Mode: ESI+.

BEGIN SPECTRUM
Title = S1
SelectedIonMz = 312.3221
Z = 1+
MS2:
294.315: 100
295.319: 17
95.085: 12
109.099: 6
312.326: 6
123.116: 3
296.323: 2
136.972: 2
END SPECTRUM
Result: Ion C20H42NO+, likely [M+H]+ of C20H41NO; structure open. tR 10.5 min.
Fragment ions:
- 294.315: C20H40N+ loss of H2O
- 109.099: C8H13+
- 95.085: C7H11+

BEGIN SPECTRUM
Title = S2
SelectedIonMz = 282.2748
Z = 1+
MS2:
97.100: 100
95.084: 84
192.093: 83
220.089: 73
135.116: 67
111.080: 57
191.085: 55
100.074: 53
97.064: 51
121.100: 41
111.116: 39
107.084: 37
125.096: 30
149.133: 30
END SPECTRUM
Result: Composition C18H36NO+; not identified further. tR 12.6 min.
Fragment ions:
- 149.133: C11H17+
- 135.116: C10H15+
- 125.096: C8H13O+
- 121.100: C9H13+
- 111.116: C8H15+
- 111.080: C7H11O+
- 107.084: C8H11+
- 100.074: C5H10NO+
- 97.100: C7H13+
- 97.064: C6H9O+
- 95.084: C7H11+

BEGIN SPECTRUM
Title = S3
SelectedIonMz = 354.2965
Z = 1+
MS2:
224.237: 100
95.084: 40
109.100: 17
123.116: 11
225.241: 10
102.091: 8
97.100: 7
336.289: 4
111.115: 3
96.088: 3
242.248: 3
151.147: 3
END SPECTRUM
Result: Composition C21H40NO3+; not identified further. tR 12.6 min.
Fragment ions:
- 336.289: C21H38NO2+ loss of H2O
- 224.237: C15H30N+
- 123.116: C9H15+
- 109.100: C8H13+
- 102.091: C5H12NO+
- 97.100: C7H13+
- 95.084: C7H11+

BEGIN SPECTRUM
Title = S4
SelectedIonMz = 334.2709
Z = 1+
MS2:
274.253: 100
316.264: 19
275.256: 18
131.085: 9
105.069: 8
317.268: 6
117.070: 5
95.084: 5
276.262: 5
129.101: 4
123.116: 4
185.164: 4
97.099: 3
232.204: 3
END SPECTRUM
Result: Ion C21H36NO2+, likely [M+H]+ of C21H35NO2; structure open. Likely class: Benzene and substituted derivatives. tR 10.9 min.
Fragment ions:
- 316.264: C21H34NO+ loss of H2O
- 274.253: C19H32N+ loss of C2H4O2
- 131.085: C10H11+
- 117.070: C9H9+
- 105.069: C8H9+
- 95.084: C7H11+

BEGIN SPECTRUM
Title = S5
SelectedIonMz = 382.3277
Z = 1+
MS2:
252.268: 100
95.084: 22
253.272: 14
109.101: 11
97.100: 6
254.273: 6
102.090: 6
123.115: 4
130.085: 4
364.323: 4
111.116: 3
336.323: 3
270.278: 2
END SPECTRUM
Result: Composition C23H44NO3+; not identified further. tR 13.6 min.
Fragment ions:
- 252.268: C17H34N+
- 130.085: C6H12NO2+
- 123.115: C9H15+
- 109.101: C8H13+
- 102.090: C5H12NO+
- 97.100: C7H13+
- 95.084: C7H11+

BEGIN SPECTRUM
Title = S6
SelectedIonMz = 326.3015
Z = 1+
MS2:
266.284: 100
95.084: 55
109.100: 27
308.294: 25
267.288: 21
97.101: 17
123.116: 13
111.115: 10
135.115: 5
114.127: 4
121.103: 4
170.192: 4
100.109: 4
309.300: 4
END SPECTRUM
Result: Best ion formula, uncertain: C20H40NO2+. tR 12.2 min.
Fragment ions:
- 308.294: C20H38NO+ loss of H2O
- 266.284: C18H36N+ loss of C2H4O2
- 135.115: C10H15+
- 123.116: C9H15+
- 114.127: C7H16N+
- 111.115: C8H15+
- 109.100: C8H13+
- 97.101: C7H13+
- 95.084: C7H11+

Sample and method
Sample origin: Photorhabdus or Xenorhabdus
MS platform: impact
Preparation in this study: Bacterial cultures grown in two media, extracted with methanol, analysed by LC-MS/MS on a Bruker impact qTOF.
This injection: method: Bruker impact qTOF LC-MS/MS; material: bacterial culture extract; extract: methanol
Dataset: PhotoXeno Thai screen
Accession: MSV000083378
